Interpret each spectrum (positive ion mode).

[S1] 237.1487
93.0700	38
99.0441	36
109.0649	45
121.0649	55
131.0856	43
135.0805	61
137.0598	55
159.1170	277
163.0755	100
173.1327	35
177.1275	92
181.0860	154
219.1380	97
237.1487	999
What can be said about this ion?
Assigned ions: 219.1380 C14H19O2+, 181.0860 C10H13O3+, 163.0755 C10H11O2+, 159.1170 C12H15+. Ion C14H21O3+, likely [M+H]+ of C14H20O3; structure open. Confidence 0.90. Eluted at 6.2 min.

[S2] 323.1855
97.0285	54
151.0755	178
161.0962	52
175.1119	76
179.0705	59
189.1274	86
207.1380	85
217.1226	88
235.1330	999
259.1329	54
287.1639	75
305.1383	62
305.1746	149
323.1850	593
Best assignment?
Fragment formulas: 305.1746 C18H25O4+, 235.1330 C14H19O3+, 217.1226 C14H17O2+, 151.0755 C9H11O2+. The ion is C18H27O5+. Confidence 1.00. Eluted at 6.4 min.

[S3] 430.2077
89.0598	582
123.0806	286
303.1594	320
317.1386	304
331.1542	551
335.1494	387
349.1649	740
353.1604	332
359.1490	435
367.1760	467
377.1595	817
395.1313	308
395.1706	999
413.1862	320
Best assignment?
Assigned ions: 395.1706 C20H27O8+, 377.1595 C20H25O7+, 349.1649 C19H25O6+, 89.0598 C4H9O2+. Ion C20H32NO9+, likely [M+NH4]+ of C20H28O9; structure open. Confidence 0.97. Eluted at 6.0 min.

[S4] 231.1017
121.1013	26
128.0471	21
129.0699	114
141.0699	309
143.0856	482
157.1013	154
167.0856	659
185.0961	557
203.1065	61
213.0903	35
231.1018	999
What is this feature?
Peaks explained: 185.0961 C13H13O+, 167.0856 C13H11+, 143.0856 C11H11+. The ion is C14H15O3+. Confidence 1.00. Eluted at 6.5 min.

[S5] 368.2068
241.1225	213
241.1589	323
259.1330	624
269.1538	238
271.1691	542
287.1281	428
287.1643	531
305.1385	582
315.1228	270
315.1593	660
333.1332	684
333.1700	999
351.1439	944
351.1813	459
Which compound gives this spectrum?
Fragment formulas: 333.1700 C19H25O5+, 315.1593 C19H23O4+, 305.1385 C17H21O5+, 259.1330 C16H19O3+. Ion C19H30NO6+, likely [M+NH4]+ of C19H26O6; structure open. Confidence 0.99. Eluted at 6.0 min.

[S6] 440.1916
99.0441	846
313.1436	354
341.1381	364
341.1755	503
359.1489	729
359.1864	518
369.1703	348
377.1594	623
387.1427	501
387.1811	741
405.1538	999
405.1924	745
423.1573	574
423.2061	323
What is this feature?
Peaks explained: 405.1538 C21H25O8+, 387.1427 C21H23O7+, 377.1594 C20H25O7+, 359.1489 C20H23O6+, 341.1381 C20H21O5+, 99.0441 C5H7O2+. Ion C21H30NO9+, likely [M+NH4]+ of C21H26O9; structure open. Confidence 0.94. Eluted at 6.0 min.

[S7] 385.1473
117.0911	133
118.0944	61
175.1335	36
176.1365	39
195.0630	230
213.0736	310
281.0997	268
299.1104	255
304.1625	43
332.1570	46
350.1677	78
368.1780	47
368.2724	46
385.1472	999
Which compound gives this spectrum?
Fragment formulas: 281.0997 C12H18NaO6+, 213.0736 C8H14NaO5+. Ion C16H26NaO9+, likely [M+Na]+ of C16H26O9; structure open. Confidence 0.97. Eluted at 6.3 min.
Ranked candidates for C16H26O9 [M+Na]+: 0.46 CC(O)CC(=O)OC(C)CC(=O)OC(C)CC(=O)OC(C)CC(=O)O; 0.04 CCC(O)C(=O)OC(CC)C(=O)OC(CC)C(=O)OC(CC)C(=O)O; 0.50 not listed

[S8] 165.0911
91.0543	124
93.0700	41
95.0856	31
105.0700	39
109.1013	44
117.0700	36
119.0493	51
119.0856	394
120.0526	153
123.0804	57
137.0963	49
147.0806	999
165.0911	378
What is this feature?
Peaks explained: 147.0806 C10H11O+, 123.0804 C8H11O+, 119.0856 C9H11+, 91.0543 C7H7+. The ion is C10H13O2+. Confidence 1.00. Eluted at 5.9 min.

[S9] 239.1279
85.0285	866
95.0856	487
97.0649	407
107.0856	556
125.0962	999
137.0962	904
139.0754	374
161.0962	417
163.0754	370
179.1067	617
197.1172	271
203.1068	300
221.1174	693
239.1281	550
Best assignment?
Peaks explained: 221.1174 C13H17O3+, 179.1067 C11H15O2+, 137.0962 C9H13O+, 125.0962 C8H13O+, 107.0856 C8H11+, 85.0285 C4H5O2+. Ion C13H19O4+, likely [M+H]+ of C13H18O4; structure open. Confidence 0.96. Eluted at 6.3 min.

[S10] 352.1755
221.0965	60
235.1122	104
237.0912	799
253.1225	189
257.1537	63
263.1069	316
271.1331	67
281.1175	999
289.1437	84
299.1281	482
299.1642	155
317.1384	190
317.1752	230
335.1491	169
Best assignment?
Fragment formulas: 299.1281 C18H19O4+, 281.1175 C18H17O3+, 263.1069 C18H15O2+, 237.0912 C16H13O2+. Ion C18H26NO6+, likely [M+NH4]+ of C18H22O6; structure open. Confidence 0.94. Eluted at 6.4 min.

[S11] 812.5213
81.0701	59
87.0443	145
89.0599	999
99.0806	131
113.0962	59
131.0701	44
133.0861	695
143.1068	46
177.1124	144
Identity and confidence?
Main product ions: 177.1124 C8H17O4+, 133.0861 C6H13O3+, 89.0599 C4H9O2+, 87.0443 C4H7O2+. Ion C36H78NO18+, likely [M+NH4]+ of C36H74O18; structure open. Confidence 0.91. Eluted at 6.1 min.
Ranked candidates for C36H74O18 [M+NH4]+: 0.30 CCC(COCCOCCOCCOCCOCCO)(COCCOCCOCCOCCOCCO)COCCOCCOCCOCCOCCO; 0.05 CCC(COCCOCCOCCOCCO)(COCCOCCOCCOCCO)COCCOCCOCCOCCOCCOCCOCCO (in silico); 0.04 CCC(CO)(COCCOCCOCCOCCOCCOCCOCCO)COCCOCCOCCOCCOCCOCCOCCOCCO (in silico); 0.61 not listed

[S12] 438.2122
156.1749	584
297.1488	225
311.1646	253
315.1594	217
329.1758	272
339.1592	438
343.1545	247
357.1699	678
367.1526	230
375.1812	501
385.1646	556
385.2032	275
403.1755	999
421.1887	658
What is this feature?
Assigned ions: 403.1755 C22H27O7+, 357.1699 C21H25O5+. The ion is C22H32NO8+. Confidence 0.98. Eluted at 6.5 min.

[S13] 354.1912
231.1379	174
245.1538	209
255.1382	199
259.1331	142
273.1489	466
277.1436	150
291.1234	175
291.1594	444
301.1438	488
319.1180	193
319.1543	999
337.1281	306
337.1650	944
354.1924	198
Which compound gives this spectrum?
Assigned ions: 337.1650 C18H25O6+, 319.1543 C18H23O5+, 301.1438 C18H21O4+, 291.1594 C17H23O4+, 273.1489 C17H21O3+, 245.1538 C16H21O2+. Ion C18H28NO6+, likely [M+NH4]+ of C18H24O6; structure open. Confidence 0.99. Eluted at 6.1 min.

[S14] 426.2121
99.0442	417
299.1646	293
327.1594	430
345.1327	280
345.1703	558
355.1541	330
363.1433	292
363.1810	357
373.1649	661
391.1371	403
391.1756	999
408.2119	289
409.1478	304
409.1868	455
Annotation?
Main product ions: 391.1756 C21H27O7+, 373.1649 C21H25O6+, 345.1703 C20H25O5+. Ion C21H32NO8+, likely [M+NH4]+ of C21H28O8; structure open. Confidence 0.97. Eluted at 6.0 min.

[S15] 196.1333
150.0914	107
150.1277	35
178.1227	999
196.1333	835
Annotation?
Fragments: 178.1227 C11H16NO+, 150.0914 C9H12NO+. The ion is C11H18NO2+. Confidence 1.00. Eluted at 6.1 min.

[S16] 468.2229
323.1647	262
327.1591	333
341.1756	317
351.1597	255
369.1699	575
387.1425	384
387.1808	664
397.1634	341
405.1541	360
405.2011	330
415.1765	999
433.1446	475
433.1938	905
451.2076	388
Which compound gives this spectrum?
Fragment formulas: 415.1765 C23H27O7+, 405.1541 C21H25O8+, 397.1634 C23H25O6+, 387.1808 C22H27O6+, 369.1699 C22H25O5+, 327.1591 C20H23O4+. The ion is C23H34NO9+. Confidence 0.99. Eluted at 5.9 min.

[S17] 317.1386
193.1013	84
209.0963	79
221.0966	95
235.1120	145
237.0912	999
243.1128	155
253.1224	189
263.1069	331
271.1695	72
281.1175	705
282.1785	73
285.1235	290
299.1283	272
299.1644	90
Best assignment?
Assigned ions: 281.1175 C18H17O3+, 237.0912 C16H13O2+. The ion is C18H21O5+. Confidence 1.00. Eluted at 6.4 min.

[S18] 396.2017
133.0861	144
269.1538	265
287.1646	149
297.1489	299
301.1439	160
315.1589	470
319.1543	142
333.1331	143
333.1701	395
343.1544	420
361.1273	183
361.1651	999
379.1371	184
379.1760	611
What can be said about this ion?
Fragment formulas: 379.1760 C20H27O7+, 361.1651 C20H25O6+, 343.1544 C20H23O5+, 315.1589 C19H23O4+. Ion C20H30NO7+, likely [M+NH4]+ of C20H26O7; structure open. Confidence 0.98. Eluted at 6.5 min.

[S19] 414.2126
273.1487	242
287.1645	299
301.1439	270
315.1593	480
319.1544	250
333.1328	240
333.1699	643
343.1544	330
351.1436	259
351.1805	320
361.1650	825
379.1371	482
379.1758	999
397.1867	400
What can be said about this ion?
Main product ions: 379.1758 C20H27O7+, 361.1650 C20H25O6+, 333.1699 C19H25O5+, 315.1593 C19H23O4+. Ion C20H32NO8+, likely [M+NH4]+ of C20H28O8; structure open. Confidence 0.95. Eluted at 6.3 min.

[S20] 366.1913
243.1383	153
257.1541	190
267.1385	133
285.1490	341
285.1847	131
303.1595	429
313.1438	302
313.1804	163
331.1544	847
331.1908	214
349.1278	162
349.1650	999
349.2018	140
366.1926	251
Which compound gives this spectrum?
Fragments: 349.1650 C19H25O6+, 331.1544 C19H23O5+, 303.1595 C18H23O4+. Ion C19H28NO6+, likely [M+NH4]+ of C19H24O6; structure open. Confidence 0.99. Eluted at 6.5 min.

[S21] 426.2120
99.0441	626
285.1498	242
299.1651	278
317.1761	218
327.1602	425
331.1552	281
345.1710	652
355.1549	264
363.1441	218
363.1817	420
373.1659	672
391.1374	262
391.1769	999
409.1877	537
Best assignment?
Peaks explained: 391.1769 C21H27O7+, 373.1659 C21H25O6+, 345.1710 C20H25O5+. Ion C21H32NO8+, likely [M+NH4]+ of C21H28O8; structure open. Confidence 0.98. Eluted at 6.4 min.

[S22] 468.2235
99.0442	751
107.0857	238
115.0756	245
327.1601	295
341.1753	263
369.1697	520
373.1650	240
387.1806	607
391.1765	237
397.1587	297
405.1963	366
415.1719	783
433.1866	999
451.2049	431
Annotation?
Fragments: 433.1866 C23H29O8+, 387.1806 C22H27O6+, 369.1697 C22H25O5+, 99.0442 C5H7O2+. Ion C23H34NO9+, likely [M+NH4]+ of C23H30O9; structure open. Confidence 0.92. Eluted at 6.5 min.

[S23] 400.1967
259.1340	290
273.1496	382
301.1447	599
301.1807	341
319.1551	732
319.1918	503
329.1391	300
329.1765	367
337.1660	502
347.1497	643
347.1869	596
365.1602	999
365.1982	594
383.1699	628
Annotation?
Peaks explained: 365.1602 C19H25O7+, 319.1551 C18H23O5+. Ion C19H30NO8+, likely [M+NH4]+ of C19H26O8; structure open. Confidence 0.97. Eluted at 6.0 min.

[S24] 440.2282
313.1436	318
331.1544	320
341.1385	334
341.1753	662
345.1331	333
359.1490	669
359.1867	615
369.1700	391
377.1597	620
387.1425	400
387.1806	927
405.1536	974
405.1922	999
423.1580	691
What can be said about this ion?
Assigned ions: 405.1922 C22H29O7+, 387.1806 C22H27O6+. The ion is C22H34NO8+. Confidence 0.99. Eluted at 6.2 min.

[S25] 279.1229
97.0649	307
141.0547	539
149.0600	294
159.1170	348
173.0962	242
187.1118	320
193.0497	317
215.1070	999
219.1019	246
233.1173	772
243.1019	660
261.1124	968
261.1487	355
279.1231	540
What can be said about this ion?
Assigned ions: 261.1124 C15H17O4+, 243.1019 C15H15O3+, 233.1173 C14H17O3+, 215.1070 C14H15O2+. The ion is C15H19O5+. Confidence 1.00. Eluted at 6.5 min.

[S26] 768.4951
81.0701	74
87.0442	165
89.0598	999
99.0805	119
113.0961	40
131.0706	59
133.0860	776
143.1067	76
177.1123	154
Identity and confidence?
Main product ions: 177.1123 C8H17O4+, 143.1067 C8H15O2+, 133.0860 C6H13O3+, 99.0805 C6H11O+, 89.0598 C4H9O2+, 87.0442 C4H7O2+. Ion C34H74NO17+, likely [M+NH4]+ of C34H70O17; structure open. Likely class: Organooxygen compounds. Confidence 0.92. Eluted at 6.0 min.
Ranked candidates for C34H70O17 [M+NH4]+: 0.07 CCC(CO)(COCCOCCOCCOCCOCCOCCOCCO)COCCOCCOCCOCCOCCOCCOCCO (in silico); 0.04 CCC(COCCOCCOCCOCCO)(COCCOCCOCCOCCOCCO)COCCOCCOCCOCCOCCO (in silico); 0.89 not listed

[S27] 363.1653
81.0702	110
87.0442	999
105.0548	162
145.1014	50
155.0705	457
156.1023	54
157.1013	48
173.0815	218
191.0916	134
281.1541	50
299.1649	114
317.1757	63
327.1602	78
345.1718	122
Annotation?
Ion C16H27O9+, likely [M+H]+ of C16H26O9; structure open. Likely class: Carboxylic acids and derivatives. Confidence 0.97. Eluted at 6.3 min.
Ranked candidates for C16H26O9 [M+H]+: 0.50 CC(O)CC(=O)OC(C)CC(=O)OC(C)CC(=O)OC(C)CC(=O)O; 0.50 not listed

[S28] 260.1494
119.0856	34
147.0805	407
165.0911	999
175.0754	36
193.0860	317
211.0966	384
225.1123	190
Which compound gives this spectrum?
Fragment formulas: 225.1123 C12H17O4+, 211.0966 C11H15O4+, 193.0860 C11H13O3+, 165.0911 C10H13O2+, 147.0805 C10H11O+. The ion is C12H22NO5+. Confidence 1.00. Eluted at 5.9 min.

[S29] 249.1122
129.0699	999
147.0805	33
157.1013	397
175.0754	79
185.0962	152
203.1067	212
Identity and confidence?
Peaks explained: 203.1067 C13H15O2+, 157.1013 C12H13+, 129.0699 C10H9+. Ion C14H17O4+, likely [M+H]+ of C14H16O4; structure open. Confidence 0.74. Eluted at 6.4 min.

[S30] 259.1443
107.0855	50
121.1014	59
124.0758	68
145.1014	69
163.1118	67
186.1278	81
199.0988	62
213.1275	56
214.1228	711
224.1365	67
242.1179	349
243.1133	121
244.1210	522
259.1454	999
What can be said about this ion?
Peaks explained: 243.1133 C14H15N2O2+, 242.1179 C15H16NO2+, 214.1228 C14H16NO+. Ion C15H19N2O2+, likely [M+H]+ of C15H18N2O2; structure open. Confidence 0.89. Eluted at 6.1 min.

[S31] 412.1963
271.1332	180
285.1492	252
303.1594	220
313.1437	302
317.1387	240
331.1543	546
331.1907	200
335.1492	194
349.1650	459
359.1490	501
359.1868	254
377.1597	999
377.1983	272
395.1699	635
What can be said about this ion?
Fragment formulas: 395.1699 C20H27O8+, 377.1597 C20H25O7+, 359.1490 C20H23O6+, 331.1543 C19H23O5+. Ion C20H30NO8+, likely [M+NH4]+ of C20H26O8; structure open. Confidence 0.97. Eluted at 6.4 min.

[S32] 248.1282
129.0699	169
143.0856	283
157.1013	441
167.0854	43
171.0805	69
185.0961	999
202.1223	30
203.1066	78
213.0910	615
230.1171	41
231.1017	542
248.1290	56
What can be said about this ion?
Assigned ions: 231.1017 C14H15O3+, 213.0910 C14H13O2+, 185.0961 C13H13O+. The ion is C14H18NO3+. Confidence 1.00. Eluted at 6.2 min.

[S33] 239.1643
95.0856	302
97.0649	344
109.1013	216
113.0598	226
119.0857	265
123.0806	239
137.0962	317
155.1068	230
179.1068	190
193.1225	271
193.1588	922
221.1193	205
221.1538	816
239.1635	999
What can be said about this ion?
Fragments: 221.1538 C14H21O2+, 193.1588 C13H21O+, 137.0962 C9H13O+, 97.0649 C6H9O+. The ion is C14H23O3+. Confidence 1.00. Eluted at 6.1 min.

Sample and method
Source given for the study: environmental samples
Acquired on: Q Exactive
Study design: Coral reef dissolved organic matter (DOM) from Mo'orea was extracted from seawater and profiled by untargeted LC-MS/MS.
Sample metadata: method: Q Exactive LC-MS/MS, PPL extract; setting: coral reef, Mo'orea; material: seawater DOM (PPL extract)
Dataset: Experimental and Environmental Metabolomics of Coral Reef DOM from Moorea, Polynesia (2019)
